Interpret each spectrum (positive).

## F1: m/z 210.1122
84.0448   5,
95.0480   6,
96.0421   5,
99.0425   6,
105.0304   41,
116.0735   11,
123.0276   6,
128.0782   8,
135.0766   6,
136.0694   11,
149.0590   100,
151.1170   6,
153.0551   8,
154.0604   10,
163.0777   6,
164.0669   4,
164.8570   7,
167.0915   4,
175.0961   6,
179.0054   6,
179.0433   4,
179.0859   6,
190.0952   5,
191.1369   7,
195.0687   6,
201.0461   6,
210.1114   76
Main product ions: 149.0590 C9H9O2+, 99.0425 C5H7O2+, 95.0480 C6H7O+, 84.0448 C4H6NO+. Composition C11H16NO3+; not identified further. Retention time: 1.3 min.

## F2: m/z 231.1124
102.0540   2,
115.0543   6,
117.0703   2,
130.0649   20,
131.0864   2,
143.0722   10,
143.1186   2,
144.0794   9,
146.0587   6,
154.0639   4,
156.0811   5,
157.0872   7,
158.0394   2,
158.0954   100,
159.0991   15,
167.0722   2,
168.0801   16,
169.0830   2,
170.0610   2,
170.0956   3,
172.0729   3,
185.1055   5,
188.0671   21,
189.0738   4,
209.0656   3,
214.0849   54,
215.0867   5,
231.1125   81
The precursor loses H3N (ammonia) to 214.0849. Diagnostic: 130.0649 indolylmethyl (quinolinium). C13H14N2O2, seen as [M+H]+. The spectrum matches Tetrahydroharman-3-carboxylic acid, C1(C)NC(C(=O)O)Cc2c1[nH]c1ccccc21 (MSI level 2). Stereochemistry is not determined. Retention time: 1.7 min.

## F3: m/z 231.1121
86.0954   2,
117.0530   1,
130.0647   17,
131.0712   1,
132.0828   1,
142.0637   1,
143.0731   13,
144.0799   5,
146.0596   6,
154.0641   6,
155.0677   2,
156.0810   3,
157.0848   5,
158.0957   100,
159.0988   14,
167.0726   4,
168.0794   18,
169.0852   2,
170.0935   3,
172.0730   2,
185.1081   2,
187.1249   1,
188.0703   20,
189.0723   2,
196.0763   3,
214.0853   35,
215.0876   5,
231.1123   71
Neutral losses: H3N (ammonia) to 214.0853. Tetrahydroharman-3-carboxylic acid, C13H14N2O2, [M+H]+, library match (level 2). SMILES CC1NC(C(=O)O)Cc2c1[nH]c1ccccc21 Stereochemistry is not determined. Retention time: 1.7 min.

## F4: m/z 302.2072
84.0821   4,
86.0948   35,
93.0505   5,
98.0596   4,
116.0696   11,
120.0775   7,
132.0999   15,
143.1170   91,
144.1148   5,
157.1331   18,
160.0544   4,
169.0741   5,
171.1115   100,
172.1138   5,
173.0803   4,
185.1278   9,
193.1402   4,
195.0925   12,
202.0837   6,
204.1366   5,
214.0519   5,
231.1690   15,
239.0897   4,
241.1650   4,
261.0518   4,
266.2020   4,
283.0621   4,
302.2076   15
Main product ions: 231.1690 C11H23N2O3+, 185.1278 C9H17N2O2+, 171.1115 C8H15N2O2+, 157.1331 C8H17N2O+, 143.1170 C7H15N2O+, 116.0696 C5H10NO2+. Likely formula C14H27N3O4 ([M+H]+, ion C14H28N3O4+). Retention time: 2.0 min.

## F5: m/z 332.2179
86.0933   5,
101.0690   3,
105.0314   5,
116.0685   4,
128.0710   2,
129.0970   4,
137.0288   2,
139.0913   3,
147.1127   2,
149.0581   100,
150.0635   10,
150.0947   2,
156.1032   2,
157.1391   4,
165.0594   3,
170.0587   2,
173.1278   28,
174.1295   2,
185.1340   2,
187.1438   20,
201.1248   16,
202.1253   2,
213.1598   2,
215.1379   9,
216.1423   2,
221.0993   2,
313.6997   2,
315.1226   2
Fragments: 215.1379 C10H19N2O3+, 187.1438 C9H19N2O2+, 173.1278 C8H17N2O2+, 149.0581 C9H9O2+. Likely formula C15H29N3O5 ([M+H]+, ion C15H30N3O5+). Retention time: 2.0 min.
Possible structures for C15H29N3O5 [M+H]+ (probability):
  0.09 Thr-Val-Ile, CCC(C)C(NC(=O)C(NC(=O)C(N)C(C)O)C(C)C)C(=O)O
  0.04 Thr-Val-Leu, CC(C)CC(NC(=O)C(NC(=O)C(N)C(C)O)C(C)C)C(=O)O
  0.87 other

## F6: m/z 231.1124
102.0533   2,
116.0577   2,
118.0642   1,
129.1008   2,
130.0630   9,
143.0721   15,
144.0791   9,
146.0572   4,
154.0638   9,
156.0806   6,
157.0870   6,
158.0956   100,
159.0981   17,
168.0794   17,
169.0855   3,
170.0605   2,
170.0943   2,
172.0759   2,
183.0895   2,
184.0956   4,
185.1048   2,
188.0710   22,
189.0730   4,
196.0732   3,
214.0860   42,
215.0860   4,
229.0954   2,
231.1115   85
The precursor loses H3N (ammonia) to 214.0860. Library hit: Tetrahydroharman-3-carboxylic acid; C13H14N2O2; [M+H]+; CC1NC(C(=O)O)Cc2c1[nH]c1ccccc21. Stereochemistry is not determined. Retention time: 2.0 min.

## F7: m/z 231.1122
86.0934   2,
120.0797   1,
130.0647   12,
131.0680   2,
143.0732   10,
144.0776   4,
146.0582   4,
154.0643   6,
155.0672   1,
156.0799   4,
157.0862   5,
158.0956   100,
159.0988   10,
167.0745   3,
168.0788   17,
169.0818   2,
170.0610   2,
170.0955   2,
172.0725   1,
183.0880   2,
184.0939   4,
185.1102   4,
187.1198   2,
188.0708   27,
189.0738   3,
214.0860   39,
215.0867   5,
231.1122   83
Neutral losses: H3N (ammonia) to 214.0860. Marker ions: 130.0647 indolylmethyl (quinolinium). C13H14N2O2, seen as [M+H]+. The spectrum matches Tetrahydroharman-3-carboxylic acid, C1(C)NC(C(=O)O)Cc2c1[nH]c1ccccc21 (MSI level 2). Regioisomers cannot be ruled out by MS2. Retention time: 2.0 min.

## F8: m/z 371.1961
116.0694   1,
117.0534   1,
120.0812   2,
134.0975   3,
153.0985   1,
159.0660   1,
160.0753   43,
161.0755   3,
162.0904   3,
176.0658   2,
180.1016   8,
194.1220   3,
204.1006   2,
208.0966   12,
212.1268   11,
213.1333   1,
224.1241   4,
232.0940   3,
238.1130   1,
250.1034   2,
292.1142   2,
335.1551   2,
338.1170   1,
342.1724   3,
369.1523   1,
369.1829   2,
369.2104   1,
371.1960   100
Likely formula C21H26N2O4 ([M+H]+, ion C21H27N2O4+). Retention time: 2.2 min.
Possible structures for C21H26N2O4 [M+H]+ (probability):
  0.06 COC(=O)C1C(O)CCC2CN3CCc4c([nH]c5ccc(O)cc45)C3CC21
  0.04 COC(=O)C1C(O)CCC2CN3CCc4c(n(O)c5ccccc45)C3CC21
  0.90 other

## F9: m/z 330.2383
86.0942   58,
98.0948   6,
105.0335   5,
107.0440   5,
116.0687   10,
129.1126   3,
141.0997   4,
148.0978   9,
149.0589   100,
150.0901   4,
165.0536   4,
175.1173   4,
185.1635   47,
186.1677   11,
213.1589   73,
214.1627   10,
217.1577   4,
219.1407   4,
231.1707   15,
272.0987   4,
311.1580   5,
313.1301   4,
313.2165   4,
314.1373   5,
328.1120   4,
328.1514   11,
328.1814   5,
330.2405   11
Fragment formulas: 213.1589 C11H21N2O2+, 185.1635 C10H21N2O+, 149.0589 C9H9O2+. Likely formula C16H31N3O4 ([M+H]+, ion C16H32N3O4+). Retention time: 2.3 min.
Possible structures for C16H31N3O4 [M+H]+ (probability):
  0.23 Ile-Val-Val, CCC(C)C(N)C(=O)NC(C(=O)NC(C(=O)O)C(C)C)C(C)C
  0.12 Leu-Val-Val, CC(C)CC(N)C(=O)NC(C(=O)NC(C(=O)O)C(C)C)C(C)C
  0.65 other

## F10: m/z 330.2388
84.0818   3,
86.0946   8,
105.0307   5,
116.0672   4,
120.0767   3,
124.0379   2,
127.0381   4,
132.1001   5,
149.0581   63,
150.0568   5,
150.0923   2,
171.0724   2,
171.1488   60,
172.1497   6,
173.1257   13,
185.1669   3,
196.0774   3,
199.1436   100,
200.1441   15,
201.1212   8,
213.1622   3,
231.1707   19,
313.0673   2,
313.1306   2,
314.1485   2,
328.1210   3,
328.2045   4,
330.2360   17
Fragments: 199.1436 C10H19N2O2+, 171.1488 C9H19N2O+, 149.0581 C9H9O2+. Likely formula C16H31N3O4 ([M+H]+, ion C16H32N3O4+). Retention time: 2.3 min.
Possible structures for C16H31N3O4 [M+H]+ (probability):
  0.06 Val-Val-Ile, CCC(C)C(NC(=O)C(NC(=O)C(N)C(C)C)C(C)C)C(=O)O
  0.05 Val-Val-Leu, CC(C)CC(NC(=O)C(NC(=O)C(N)C(C)C)C(C)C)C(=O)O
  0.89 other

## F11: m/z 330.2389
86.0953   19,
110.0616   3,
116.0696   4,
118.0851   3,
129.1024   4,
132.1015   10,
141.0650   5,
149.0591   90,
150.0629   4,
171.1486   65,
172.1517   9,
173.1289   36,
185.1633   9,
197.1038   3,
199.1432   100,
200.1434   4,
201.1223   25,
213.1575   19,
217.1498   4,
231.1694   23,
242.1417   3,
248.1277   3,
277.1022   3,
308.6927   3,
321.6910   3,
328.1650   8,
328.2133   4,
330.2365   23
Main product ions: 199.1432 C10H19N2O2+, 149.0591 C9H9O2+. Likely formula C16H31N3O4 ([M+H]+, ion C16H32N3O4+). Retention time: 2.3 min.
Possible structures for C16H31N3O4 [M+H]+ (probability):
  0.06 Val-Val-Ile, CCC(C)C(NC(=O)C(NC(=O)C(N)C(C)C)C(C)C)C(=O)O
  0.05 Val-Val-Leu, CC(C)CC(NC(=O)C(NC(=O)C(N)C(C)C)C(C)C)C(=O)O
  0.89 other

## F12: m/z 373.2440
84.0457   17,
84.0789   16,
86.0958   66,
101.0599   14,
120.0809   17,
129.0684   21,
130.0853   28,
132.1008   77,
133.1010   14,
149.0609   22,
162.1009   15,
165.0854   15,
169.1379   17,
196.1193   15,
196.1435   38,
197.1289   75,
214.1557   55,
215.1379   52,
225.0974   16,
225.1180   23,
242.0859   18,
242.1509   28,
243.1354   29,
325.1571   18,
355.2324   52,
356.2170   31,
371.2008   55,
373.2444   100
Fragments: 355.2324 C17H31N4O4+, 215.1379 C10H19N2O3+, 132.1008 C6H14NO2+, 86.0958 C5H12N+. Likely formula C17H32N4O5 ([M+H]+, ion C17H33N4O5+). Retention time: 2.3 min.
Possible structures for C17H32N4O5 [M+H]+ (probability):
  0.06 Gln-Leu-Leu, CC(C)CC(NC(=O)C(CC(C)C)NC(=O)C(N)CCC(N)=O)C(=O)O
  0.04 Gln-Ile-Leu, CCC(C)C(NC(=O)C(N)CCC(N)=O)C(=O)NC(CC(C)C)C(=O)O
  0.03 Gln-Leu-Ile, CCC(C)C(NC(=O)C(CC(C)C)NC(=O)C(N)CCC(N)=O)C(=O)O
  0.87 other

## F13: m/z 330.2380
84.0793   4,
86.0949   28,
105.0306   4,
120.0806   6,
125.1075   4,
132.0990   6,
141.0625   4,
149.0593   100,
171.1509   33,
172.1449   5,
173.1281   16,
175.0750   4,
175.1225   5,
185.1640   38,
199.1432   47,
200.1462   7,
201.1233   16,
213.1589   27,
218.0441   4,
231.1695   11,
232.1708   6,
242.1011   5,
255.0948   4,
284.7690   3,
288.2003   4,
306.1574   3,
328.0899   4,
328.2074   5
Fragment formulas: 199.1432 C10H19N2O2+, 185.1640 C10H21N2O+, 149.0593 C9H9O2+. Likely formula C16H31N3O4 ([M+H]+, ion C16H32N3O4+). Retention time: 2.4 min.
Possible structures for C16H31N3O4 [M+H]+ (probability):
  0.06 Val-Val-Ile, CCC(C)C(NC(=O)C(NC(=O)C(N)C(C)C)C(C)C)C(=O)O
  0.05 Val-Val-Leu, CC(C)CC(NC(=O)C(NC(=O)C(N)C(C)C)C(C)C)C(=O)O
  0.89 other

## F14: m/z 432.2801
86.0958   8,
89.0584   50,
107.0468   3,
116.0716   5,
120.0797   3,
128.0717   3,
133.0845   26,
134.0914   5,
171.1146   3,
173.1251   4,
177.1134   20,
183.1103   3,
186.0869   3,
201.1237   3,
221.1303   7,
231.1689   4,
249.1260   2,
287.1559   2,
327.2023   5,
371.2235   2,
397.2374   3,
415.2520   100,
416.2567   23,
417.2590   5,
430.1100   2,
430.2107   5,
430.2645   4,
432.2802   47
Assigned ions: 415.2520 C18H39O10+, 133.0845 C6H13O3+, 89.0584 C4H9O2+. Composition C18H42NO10+; not identified further. Class: Organooxygen compounds. Retention time: 2.4 min.

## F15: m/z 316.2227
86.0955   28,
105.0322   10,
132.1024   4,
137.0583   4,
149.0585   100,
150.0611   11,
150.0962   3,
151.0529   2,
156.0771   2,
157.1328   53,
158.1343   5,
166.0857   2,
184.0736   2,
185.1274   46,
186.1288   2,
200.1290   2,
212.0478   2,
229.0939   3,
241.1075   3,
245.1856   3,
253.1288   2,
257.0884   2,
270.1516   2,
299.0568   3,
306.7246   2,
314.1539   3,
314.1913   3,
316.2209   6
Fragment formulas: 185.1274 C9H17N2O2+, 157.1328 C8H17N2O+, 149.0585 C9H9O2+, 86.0955 C5H12N+. Likely formula C15H29N3O4 ([M+H]+, ion C15H30N3O4+). Retention time: 2.4 min.
Possible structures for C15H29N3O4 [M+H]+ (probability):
  0.07 Ala-Leu-Leu, CC(C)CC(NC(=O)C(CC(C)C)NC(=O)C(C)N)C(=O)O
  0.04 Ala-Ile-Leu, CCC(C)C(NC(=O)C(C)N)C(=O)NC(CC(C)C)C(=O)O
  0.04 Ala-Ile-Ile, CCC(C)C(NC(=O)C(NC(=O)C(C)N)C(C)CC)C(=O)O
  0.04 Ala-Leu-Ile, CCC(C)C(NC(=O)C(CC(C)C)NC(=O)C(C)N)C(=O)O
  0.81 other

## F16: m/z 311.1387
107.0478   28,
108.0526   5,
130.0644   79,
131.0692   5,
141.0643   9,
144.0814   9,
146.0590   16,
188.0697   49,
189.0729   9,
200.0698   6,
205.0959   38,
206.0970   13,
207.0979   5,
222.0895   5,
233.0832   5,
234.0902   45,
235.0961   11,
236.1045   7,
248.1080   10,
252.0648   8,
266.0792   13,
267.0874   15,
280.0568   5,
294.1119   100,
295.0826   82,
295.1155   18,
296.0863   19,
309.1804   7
Fragments: 294.1119 C18H16NO3+, 130.0644 C9H8N+. Composition C18H19N2O3+; not identified further. Retention time: 2.4 min.

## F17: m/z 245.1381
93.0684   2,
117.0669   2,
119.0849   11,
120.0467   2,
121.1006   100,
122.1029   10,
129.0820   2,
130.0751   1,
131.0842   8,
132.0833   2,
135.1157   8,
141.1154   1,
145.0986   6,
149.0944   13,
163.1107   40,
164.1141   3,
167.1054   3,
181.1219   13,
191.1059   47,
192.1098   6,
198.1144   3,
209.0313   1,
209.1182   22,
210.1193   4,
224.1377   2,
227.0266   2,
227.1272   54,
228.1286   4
Main product ions: 227.1272 C12H19O4+, 191.1059 C12H15O2+, 121.1006 C9H13+. Likely formula C12H20O5 ([M+H]+, ion C12H21O5+). Retention time: 2.4 min.

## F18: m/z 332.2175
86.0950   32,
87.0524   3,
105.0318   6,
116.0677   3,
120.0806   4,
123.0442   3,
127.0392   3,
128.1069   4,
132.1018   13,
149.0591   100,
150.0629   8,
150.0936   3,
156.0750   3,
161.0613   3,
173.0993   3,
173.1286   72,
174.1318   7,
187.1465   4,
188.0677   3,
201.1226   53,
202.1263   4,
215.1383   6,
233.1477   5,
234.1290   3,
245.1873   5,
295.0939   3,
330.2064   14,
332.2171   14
Assigned ions: 201.1226 C9H17N2O3+, 149.0591 C9H9O2+, 132.1018 C6H14NO2+. Likely formula C15H29N3O5 ([M+H]+, ion C15H30N3O5+). Retention time: 2.4 min.
Possible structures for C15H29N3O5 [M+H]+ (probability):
  0.15 Ser-Leu-Leu, CC(C)CC(NC(=O)C(CC(C)C)NC(=O)C(N)CO)C(=O)O
  0.05 Ser-Ile-Leu, CCC(C)C(NC(=O)C(N)CO)C(=O)NC(CC(C)C)C(=O)O
  0.04 Ser-Leu-Ile, CCC(C)C(NC(=O)C(CC(C)C)NC(=O)C(N)CO)C(=O)O
  0.04 Ser-Ile-Ile, CCC(C)C(NC(=O)C(NC(=O)C(N)CO)C(C)CC)C(=O)O
  0.72 other

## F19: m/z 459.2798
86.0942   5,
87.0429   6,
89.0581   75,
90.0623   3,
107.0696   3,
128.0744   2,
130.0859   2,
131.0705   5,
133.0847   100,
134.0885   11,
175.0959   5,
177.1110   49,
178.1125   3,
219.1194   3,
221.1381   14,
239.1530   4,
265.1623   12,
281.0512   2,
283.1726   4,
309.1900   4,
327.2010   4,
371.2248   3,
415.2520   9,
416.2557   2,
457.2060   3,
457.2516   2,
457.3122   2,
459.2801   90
Assigned ions: 265.1623 C12H25O6+, 221.1381 C10H21O5+, 177.1110 C8H17O4+, 133.0847 C6H13O3+. Putatively decaethylene glycol (C20H42O11, [M+H]+): C(COCCO)OCCOCCOCCOCCOCCOCCOCCOCCO Stereochemistry is not determined. Retention time: 2.5 min.

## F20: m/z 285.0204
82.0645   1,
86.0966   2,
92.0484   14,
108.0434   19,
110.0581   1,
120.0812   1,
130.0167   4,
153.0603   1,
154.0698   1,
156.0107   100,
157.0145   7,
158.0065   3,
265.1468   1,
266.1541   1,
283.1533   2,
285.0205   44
Peaks explained: 156.0107 C6H6NO2S+, 108.0434 C6H6NO+. Level 2: Sulfachloropyridazine | C10H9ClN4O2S | [M+H]+ | c1(Cl)ccc(NS(=O)(=O)c2ccc(N)cc2)nn1 The spectrum does not separate it from Sulfaclozine (Nc1ccc(S(=O)(=O)Nc2cncc(Cl)n2)cc1). Retention time: 2.5 min.

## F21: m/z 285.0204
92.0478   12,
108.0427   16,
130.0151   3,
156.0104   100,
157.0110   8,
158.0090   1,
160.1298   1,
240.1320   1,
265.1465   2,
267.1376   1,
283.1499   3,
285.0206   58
[M+H]+ of C10H9ClN4O2S: Sulfachloropyridazine, Nc1ccc(S(=O)(=O)Nc2ccc(Cl)nn2)cc1. Retention time: 2.6 min.
Possible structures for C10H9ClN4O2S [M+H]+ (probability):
  0.91 Sulfachloropyridazine, Nc1ccc(S(=O)(=O)Nc2ccc(Cl)nn2)cc1
  0.04 Sulfaclozine, Nc1ccc(S(=O)(=O)Nc2cncc(Cl)n2)cc1
  0.05 other

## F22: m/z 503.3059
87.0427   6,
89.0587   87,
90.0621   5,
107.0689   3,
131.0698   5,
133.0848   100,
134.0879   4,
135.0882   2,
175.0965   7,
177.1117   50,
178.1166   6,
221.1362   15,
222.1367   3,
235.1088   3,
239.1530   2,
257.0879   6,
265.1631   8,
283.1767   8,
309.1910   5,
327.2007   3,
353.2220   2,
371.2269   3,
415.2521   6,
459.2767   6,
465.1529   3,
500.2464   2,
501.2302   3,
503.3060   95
Fragment formulas: 221.1362 C10H21O5+, 177.1117 C8H17O4+, 133.0848 C6H13O3+, 89.0587 C4H9O2+. Neutral formula C22H46O12 ([M+H]+); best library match undecaethylene glycol, SMILES C(COCCOCCOCCOCCOCCO)OCCOCCOCCOCCOCCO. Retention time: 2.6 min.

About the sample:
Species: Homo sapiens
Acquired on: maXis
Study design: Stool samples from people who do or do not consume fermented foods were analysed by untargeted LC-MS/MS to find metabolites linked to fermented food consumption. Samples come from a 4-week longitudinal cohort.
Material: feces
Study: Danone fermentation study
